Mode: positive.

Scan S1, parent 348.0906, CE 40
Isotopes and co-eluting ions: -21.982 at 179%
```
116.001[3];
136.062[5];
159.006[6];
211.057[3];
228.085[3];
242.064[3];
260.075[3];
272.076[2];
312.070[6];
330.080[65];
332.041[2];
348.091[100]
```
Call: Likely formula C11H19NO10 ([M+Na]+, ion C11H19NNaO10+). Estimated probability 0.97. Retention time: 9.0 min.
Structure candidates for C11H19NO10 [M+Na]+, most likely first: 0.26 N-Glycolylneuraminic acid, O=C(CO)NC1C(O)CC(O)(C(=O)O)OC1C(O)C(O)CO; 0.07 CC(=O)[NH+]([O-])C1C(O)CC(O)(C(=O)O)OC1C(O)C(O)CO; 0.03 CC(=O)OCC(NCC(O)C(O)C(O)C(O)C(=O)O)C(=O)O; 0.64 something else
Peaks: m/z 348.091 C11H19NNaO10+ precursor; m/z 330.080 C11H17NNaO9+ (loss of H2O); m/z 260.075 C8H15NNaO7+ (loss of C3H4O3); m/z 242.064 C8H13NNaO6+; m/z 228.085 C8H15NNaO5+

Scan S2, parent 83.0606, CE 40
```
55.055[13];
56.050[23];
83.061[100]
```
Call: Ion formula C4H7N2+; adduct and structure open. May be an in-source fragment. Estimated probability 1.00. Retention time: 9.0 min.
Peaks: m/z 83.061 C4H7N2+ precursor; m/z 56.050 C3H6N+ (loss of HCN)

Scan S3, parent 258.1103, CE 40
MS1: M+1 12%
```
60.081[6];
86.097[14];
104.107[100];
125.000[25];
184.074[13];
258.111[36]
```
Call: No annotation. Retention time: 9.0 min.

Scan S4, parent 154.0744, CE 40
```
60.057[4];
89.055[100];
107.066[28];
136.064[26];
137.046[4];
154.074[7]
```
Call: No confident match or formula. Retention time: 9.1 min.

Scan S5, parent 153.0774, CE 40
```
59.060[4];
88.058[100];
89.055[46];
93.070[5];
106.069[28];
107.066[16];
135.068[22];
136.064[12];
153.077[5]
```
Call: Unknown. Retention time: 9.1 min.

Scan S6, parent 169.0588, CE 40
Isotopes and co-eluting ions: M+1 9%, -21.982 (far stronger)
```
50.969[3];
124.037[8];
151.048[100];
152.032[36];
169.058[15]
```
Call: C5H10N2O3, seen as [M+Na]+; assigned to Glutamine, NC(=O)CCC(N)C(=O)O. Class: Carboxylic acids and derivatives. Estimated probability 0.94. Retention time: 9.1 min.
Structure candidates for C5H10N2O3 [M+Na]+, most likely first: 0.94 Glutamine, NC(=O)CCC(N)C(=O)O; 0.06 something else
Peaks: m/z 169.058 C5H10N2NaO3+ precursor; m/z 152.032 C5H7NNaO3+ (loss of NH3); m/z 151.048 C5H8N2NaO2+ (loss of H2O); m/z 124.037 C4H7NNaO2+ (loss of CH3NO)

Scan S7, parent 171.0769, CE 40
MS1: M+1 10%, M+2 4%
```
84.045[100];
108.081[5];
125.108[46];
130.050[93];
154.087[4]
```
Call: Ion formula C7H11N2O3+; adduct and structure open. Estimated probability 1.00. Retention time: 9.1 min.
Peaks: m/z 130.050 C5H8NO3+ (loss of C2H3N); m/z 84.045 C4H6NO+ (loss of C3H5NO2)

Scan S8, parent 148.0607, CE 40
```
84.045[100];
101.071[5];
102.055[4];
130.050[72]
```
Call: C5H9NO4, seen as [M+H]+. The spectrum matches glutamic acid, NC(CCC(=O)O)C(=O)O (MSI level 2). Compound class: Organic acids and derivatives / Carboxylic acids and derivatives. Retention time: 9.2 min.
Peaks: m/z 130.050 C5H8NO3+ (loss of H2O); m/z 102.055 C4H8NO2+ (loss of CH2O2); m/z 84.045 C4H6NO+ (loss of CH2O2 + H2O)

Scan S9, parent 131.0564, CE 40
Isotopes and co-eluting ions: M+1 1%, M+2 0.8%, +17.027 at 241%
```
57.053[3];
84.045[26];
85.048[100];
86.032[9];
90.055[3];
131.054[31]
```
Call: No confident match or formula. Retention time: 9.2 min.

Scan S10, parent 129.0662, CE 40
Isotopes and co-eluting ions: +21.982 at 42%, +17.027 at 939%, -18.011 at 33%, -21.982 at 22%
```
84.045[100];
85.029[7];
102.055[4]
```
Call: C5H10N2O3, seen as [M+H-H2O]+; assigned to Glutamine, NC(=O)CCC(N)C(=O)O. Class: Carboxylic acids and derivatives. Estimated probability 0.92. Retention time: 9.2 min.
Structure candidates for C5H10N2O3 [M+H-H2O]+, most likely first: 0.92 Glutamine, NC(=O)CCC(N)C(=O)O; 0.08 something else
Peaks: m/z 85.029 C4H5O2+ (loss of CH4N2); m/z 84.045 C4H6NO+ (loss of CH3NO)

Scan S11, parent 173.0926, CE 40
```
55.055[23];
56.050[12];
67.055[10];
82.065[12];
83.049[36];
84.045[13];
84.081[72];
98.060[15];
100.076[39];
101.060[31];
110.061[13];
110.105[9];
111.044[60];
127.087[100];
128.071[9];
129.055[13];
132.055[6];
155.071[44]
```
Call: Ion formula C7H13N2O3+; adduct and structure open. Class: Carboxylic acids and derivatives. Estimated probability 1.00. Retention time: 9.2 min.
Peaks: m/z 129.055 C6H9O3+ (loss of CH4N2); m/z 128.071 C6H10NO2+ (loss of CH3NO); m/z 127.087 C6H11N2O+ (loss of CH2O2); m/z 111.044 C6H7O2+ (loss of CH6N2O); m/z 110.061 C6H8NO+ (loss of CH5NO2); m/z 101.060 C5H9O2+ (loss of C2H4N2O); m/z 100.076 C5H10NO+ (loss of C2H3NO2); m/z 98.060 C5H8NO+ (loss of C2H5NO2); m/z 84.081 C5H10N+ (loss of C2H3NO3); m/z 84.045 C4H6NO+ (loss of C3H7NO2); m/z 83.049 C5H7O+ (loss of C2H6N2O2); m/z 82.065 C5H8N+ (loss of C2H5NO3); m/z 67.055 C5H7+; m/z 56.050 C3H6N+; m/z 55.055 C4H7+

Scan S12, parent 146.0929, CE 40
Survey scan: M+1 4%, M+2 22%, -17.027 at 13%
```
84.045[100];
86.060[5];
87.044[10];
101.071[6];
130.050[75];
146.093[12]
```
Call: Likely formula C5H11N3O2 ([M+H]+, ion C5H12N3O2+). Estimated probability 0.99. Retention time: 9.2 min.
Structure candidates for C5H11N3O2 [M+H]+, most likely first: 0.38 4-guanidinobutanoic acid, NC(N)=NCCCC(=O)O; 0.62 something else
Peaks: m/z 146.093 C5H12N3O2+ precursor; m/z 101.071 C4H9N2O+ (loss of CH3NO); m/z 87.044 C4H7O2+ (loss of CH5N3); m/z 86.060 C4H8NO+ (loss of CH4N2O); m/z 84.045 C4H6NO+ (loss of CH6N2O)

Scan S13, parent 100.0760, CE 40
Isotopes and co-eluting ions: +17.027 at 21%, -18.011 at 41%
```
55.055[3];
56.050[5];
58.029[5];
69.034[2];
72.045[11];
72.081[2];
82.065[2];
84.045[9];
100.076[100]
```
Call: Ion formula C5H10NO+; adduct and structure open. Estimated probability 1.00. Retention time: 9.2 min.
Peaks: m/z 100.076 C5H10NO+ precursor; m/z 84.045 C4H6NO+ (loss of CH4); m/z 82.065 C5H8N+ (loss of H2O); m/z 72.081 C4H10N+ (loss of CO); m/z 72.045 C3H6NO+ (loss of C2H4); m/z 69.034 C4H5O+ (loss of CH5N); m/z 58.029 C2H4NO+ (loss of C3H6); m/z 56.050 C3H6N+ (loss of C2H4O); m/z 55.055 C4H7+ (loss of CH3NO)

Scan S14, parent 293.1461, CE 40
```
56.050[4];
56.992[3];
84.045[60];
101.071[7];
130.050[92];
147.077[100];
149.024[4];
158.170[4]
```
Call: Ion formula C10H21N4O6+; adduct and structure open. Class: Carboxylic acids and derivatives. Estimated probability 1.00. Retention time: 9.2 min.
Peaks: m/z 147.077 C5H11N2O3+; m/z 130.050 C5H8NO3+; m/z 101.071 C4H9N2O+; m/z 84.045 C4H6NO+

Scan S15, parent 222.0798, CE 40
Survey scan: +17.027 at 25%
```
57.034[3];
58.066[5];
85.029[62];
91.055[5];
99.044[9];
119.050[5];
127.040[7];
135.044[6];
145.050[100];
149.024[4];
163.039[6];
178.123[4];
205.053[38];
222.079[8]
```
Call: Ion formula C8H16NO4S+; adduct and structure open. Estimated probability 0.97. Retention time: 9.2 min.
Peaks: m/z 222.079 C8H16NO4S+ precursor; m/z 205.053 C8H13O4S+ (loss of NH3); m/z 145.050 C6H9O4+ (loss of C2H7NS); m/z 135.044 C8H7O2+ (loss of H9NO2S); m/z 127.040 C6H7O3+ (loss of C2H9NOS); m/z 119.050 C8H7O+; m/z 99.044 C5H7O2+; m/z 91.055 C7H7+; m/z 85.029 C4H5O2+

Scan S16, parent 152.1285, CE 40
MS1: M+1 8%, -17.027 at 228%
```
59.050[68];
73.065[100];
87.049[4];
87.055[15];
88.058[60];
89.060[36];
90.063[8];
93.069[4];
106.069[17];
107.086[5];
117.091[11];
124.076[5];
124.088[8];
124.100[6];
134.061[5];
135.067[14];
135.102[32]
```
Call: Ion formula C6H18NO3+; adduct and structure open. This ion alone may not settle the call. Estimated probability 0.97. Retention time: 9.2 min.
Peaks: m/z 135.102 C6H15O3+ (loss of NH3); m/z 117.091 C6H13O2+ (loss of H2O + NH3); m/z 89.060 C4H9O2+ (loss of C2H9NO); m/z 73.065 C4H9O+ (loss of C2H9NO2); m/z 59.050 C3H7O+ (loss of C3H11NO2)

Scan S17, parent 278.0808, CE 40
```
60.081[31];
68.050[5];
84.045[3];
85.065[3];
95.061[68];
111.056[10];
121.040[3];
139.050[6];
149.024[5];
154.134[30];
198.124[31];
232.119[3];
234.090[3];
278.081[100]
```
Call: Likely formula C9H16N3O5S ([M]+, ion C9H16N3O5S+). Estimated probability 0.93. Retention time: 9.3 min.
Structure candidates, most likely first: 0.15 C[N+](C)(C)C(Cc1cnc(S(=O)(=O)O)[nH]1)C(=O)[O-] as [M]+; 0.09 C[N+](C)(C)C(Cc1cn(S(=O)(=O)O)cn1)C(=O)O as [M]+ (in silico); 0.76 something else
Peaks: m/z 278.081 C9H16N3O5S+ precursor; m/z 198.124 C9H16N3O2+ (loss of SO3); m/z 154.134 C8H16N3+; m/z 149.024 C8H5O3+; m/z 139.050 C6H7N2O2+; m/z 121.040 C6H5N2O+; m/z 111.056 C5H7N2O+; m/z 95.061 C5H7N2+; m/z 85.065 C5H9O+; m/z 84.045 C4H6NO+; m/z 68.050 C4H6N+; m/z 60.081 C3H10N+

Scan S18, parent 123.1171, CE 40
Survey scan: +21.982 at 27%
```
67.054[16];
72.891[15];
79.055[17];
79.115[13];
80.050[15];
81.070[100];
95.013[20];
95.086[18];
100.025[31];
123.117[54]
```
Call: Ion formula C9H15+; adduct and structure open. May be an in-source fragment. Estimated probability 1.00. Retention time: 9.3 min.
Peaks: m/z 123.117 C9H15+ precursor; m/z 95.086 C7H11+ (loss of C2H4); m/z 81.070 C6H9+ (loss of C3H6); m/z 79.055 C6H7+ (loss of C3H8); m/z 67.054 C5H7+ (loss of C4H8)

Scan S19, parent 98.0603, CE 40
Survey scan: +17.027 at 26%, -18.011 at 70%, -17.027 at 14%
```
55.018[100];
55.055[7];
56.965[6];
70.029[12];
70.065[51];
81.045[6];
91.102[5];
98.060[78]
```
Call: Ion formula C5H8NO+; adduct and structure open. Estimated probability 1.00. Retention time: 9.3 min.
Structure candidates, most likely first: 0.04 2-azabicyclo[2.1.1]hexan-3-one, O=C1NC2CC1C2 as [M+H]+; 0.03 5-(hydroxymethyl)pyrrolidin-2-one, O=C1CCC(CO)N1 as [M+H-H2O]+; 0.03 3,4-dihydro-1H-pyridin-2-one, O=C1CCC=CN1 as [M+H]+; 0.90 something else
Peaks: m/z 98.060 C5H8NO+ precursor; m/z 70.065 C4H8N+ (loss of CO); m/z 70.029 C3H4NO+ (loss of C2H4); m/z 55.055 C4H7+ (loss of HNCO); m/z 55.018 C3H3O+ (loss of C2H5N)

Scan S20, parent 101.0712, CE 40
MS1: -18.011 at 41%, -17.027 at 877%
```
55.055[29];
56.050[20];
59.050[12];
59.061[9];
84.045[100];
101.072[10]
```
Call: Likely formula C4H8N2O ([M+H]+, ion C4H9N2O+). Estimated probability 0.89. Retention time: 9.3 min.
Peaks: m/z 101.072 C4H9N2O+ precursor; m/z 84.045 C4H6NO+ (loss of NH3); m/z 59.061 C2H7N2+ (loss of C2H2O); m/z 59.050 C3H7O+ (loss of CH2N2); m/z 56.050 C3H6N+ (loss of CH3NO)

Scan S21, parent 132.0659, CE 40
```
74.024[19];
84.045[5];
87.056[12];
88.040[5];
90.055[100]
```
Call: Likely formula C5H9NO3 ([M+H]+, ion C5H10NO3+). Class: Carboxylic acids and derivatives. Estimated probability 0.96. Retention time: 9.3 min.
Structure candidates for C5H9NO3 [M+H]+, most likely first: 0.27 N-acetylalanine, CC(=O)NC(C)C(=O)O; 0.73 something else
Peaks: m/z 90.055 C3H8NO2+ (loss of C2H2O); m/z 88.040 C3H6NO2+ (loss of C2H4O); m/z 84.045 C4H6NO+ (loss of CH4O2); m/z 74.024 C2H4NO2+ (loss of C3H6O)

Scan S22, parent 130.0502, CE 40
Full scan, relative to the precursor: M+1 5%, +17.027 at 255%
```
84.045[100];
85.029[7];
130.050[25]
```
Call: Ion formula C5H8NO3+; adduct and structure open. Estimated probability 1.00. Retention time: 9.4 min.
Structure candidates, most likely first: 0.30 glutamic acid, NC(CCC(=O)O)C(=O)O as [M+H-H2O]+; 0.03 Pyroglutamic acid, O=C1CCC(C(=O)O)N1 as [M+H]+; 0.67 something else
Peaks: m/z 130.050 C5H8NO3+ precursor; m/z 85.029 C4H5O2+ (loss of CH3NO); m/z 84.045 C4H6NO+ (loss of CH2O2)

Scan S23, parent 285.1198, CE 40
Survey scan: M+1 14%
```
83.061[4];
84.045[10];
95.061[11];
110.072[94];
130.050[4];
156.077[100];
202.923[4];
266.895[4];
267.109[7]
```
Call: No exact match. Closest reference: Ser-His, NC(CO)C(=O)NC(Cc1cnc[nH]1)C(=O)O ([M+H]+ 243.1088), shifted by +42.0106 (+C2H2O). That gives C11H16N4O5 ([M+H]+). The scaffold is a hypothesis. Retention time: 9.4 min.
Peaks: m/z 267.109 C11H15N4O4+ (loss of H2O); m/z 156.077 C6H10N3O2+; m/z 110.072 C5H8N3+; m/z 95.061 C5H7N2+; m/z 84.045 C4H6NO+; m/z 83.061 C4H7N2+

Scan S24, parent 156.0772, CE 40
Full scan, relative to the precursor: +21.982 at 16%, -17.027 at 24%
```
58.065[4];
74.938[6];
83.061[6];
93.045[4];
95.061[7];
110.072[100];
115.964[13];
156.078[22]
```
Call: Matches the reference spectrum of histidine. Formula C6H9N3O2, ion [M+H]+, structure c1nc[nH]c1CC(N)C(=O)O. Co-elutes with S23, which gives this ion as a fragment: possibly formed in the source. Retention time: 9.4 min.
Peaks: m/z 156.078 C6H10N3O2+ precursor; m/z 110.072 C5H8N3+ histidine immonium; m/z 95.061 C5H7N2+ (loss of CH3NO2); m/z 93.045 C5H5N2+ (loss of CH5NO2); m/z 83.061 C4H7N2+ (piece *Cc1cnc[nH]1)

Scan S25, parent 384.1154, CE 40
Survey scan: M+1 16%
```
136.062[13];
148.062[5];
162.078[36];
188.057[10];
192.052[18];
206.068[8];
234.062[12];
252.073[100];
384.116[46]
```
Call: [M+H]+ of S-N6-succinyladenosine (C14H17N5O8); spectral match. O=C(O)CC(Nc1ncnc2c1ncn2C1OC(CO)C(O)C1O)C(=O)O. Retention time: 9.4 min.
Peaks: m/z 384.116 C14H18N5O8+ precursor; m/z 252.073 C9H10N5O4+ (piece *n1cnc2c(NC(CC(=O)O)C(=O)O)ncnc21); m/z 234.062 C9H8N5O3+; m/z 206.068 C8H8N5O2+; m/z 188.057 C8H6N5O+; m/z 162.078 C7H8N5+; m/z 148.062 C6H6N5+; m/z 136.062 C5H6N5+ protonated adenine

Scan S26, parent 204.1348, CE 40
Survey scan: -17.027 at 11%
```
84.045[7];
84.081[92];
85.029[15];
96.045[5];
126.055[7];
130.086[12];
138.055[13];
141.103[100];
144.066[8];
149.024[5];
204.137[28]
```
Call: Likely formula C8H17N3O3 ([M+H]+, ion C8H18N3O3+). Estimated probability 0.96. Retention time: 9.4 min.
Structure candidates for C8H17N3O3 [M+H]+, most likely first: 0.51 N(6)-glycyl-lysine, NCC(=O)NCCCCC(N)C(=O)O; 0.49 something else
Peaks: m/z 204.137 C8H18N3O3+ precursor; m/z 144.066 C6H10NO3+ (loss of C2H8N2); m/z 141.103 C7H13N2O+ (loss of CH5NO2); m/z 130.086 C6H12NO2+ (loss of C2H6N2O); m/z 126.055 C6H8NO2+ (loss of C2H10N2O); m/z 96.045 C5H6NO+; m/z 85.029 C4H5O2+; m/z 84.081 C5H10N+; m/z 84.045 C4H6NO+

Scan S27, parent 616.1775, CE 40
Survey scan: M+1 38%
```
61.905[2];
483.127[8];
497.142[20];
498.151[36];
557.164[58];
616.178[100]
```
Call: Unknown. Retention time: 9.5 min.

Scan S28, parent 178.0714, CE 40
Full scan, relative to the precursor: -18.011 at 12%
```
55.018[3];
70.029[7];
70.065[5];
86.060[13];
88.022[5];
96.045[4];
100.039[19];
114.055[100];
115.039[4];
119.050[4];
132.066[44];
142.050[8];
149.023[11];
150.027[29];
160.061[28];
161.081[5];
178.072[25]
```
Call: Ion formula C6H12NO5+; adduct and structure open. Estimated probability 1.00. Retention time: 9.5 min.
Peaks: m/z 178.072 C6H12NO5+ precursor; m/z 160.061 C6H10NO4+ (loss of H2O); m/z 142.050 C6H8NO3+ (loss of 2 H2O); m/z 132.066 C5H10NO3+ (loss of CH2O2); m/z 114.055 C5H8NO2+ (loss of CH2O2 + H2O); m/z 100.039 C4H6NO2+ (loss of C2H6O3); m/z 96.045 C5H6NO+ (loss of CH6O4); m/z 86.060 C4H8NO+ (loss of C2H4O4); m/z 70.065 C4H8N+; m/z 70.029 C3H4NO+

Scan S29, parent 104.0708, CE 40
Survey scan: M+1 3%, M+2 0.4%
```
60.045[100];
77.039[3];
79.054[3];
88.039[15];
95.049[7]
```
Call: Likely formula C4H9NO2 ([M+H]+, ion C4H10NO2+). Estimated probability 0.96. Retention time: 9.5 min.
Structure candidates, most likely first: 0.15 CC(=O)C(C)=O as [M+NH4]+; 0.03 2-(1,3-oxazetidin-3-yl)ethanol, OCCN1COC1 as [M+H]+; 0.82 something else
Peaks: m/z 88.039 C3H6NO2+ (loss of CH4); m/z 60.045 C2H6NO+ (loss of C2H4O)

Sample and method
Instrument: Thermo Q Exactive HF-X Orbitrap
Method: positive ion data-dependent MS/MS
Run type: pooled QC
This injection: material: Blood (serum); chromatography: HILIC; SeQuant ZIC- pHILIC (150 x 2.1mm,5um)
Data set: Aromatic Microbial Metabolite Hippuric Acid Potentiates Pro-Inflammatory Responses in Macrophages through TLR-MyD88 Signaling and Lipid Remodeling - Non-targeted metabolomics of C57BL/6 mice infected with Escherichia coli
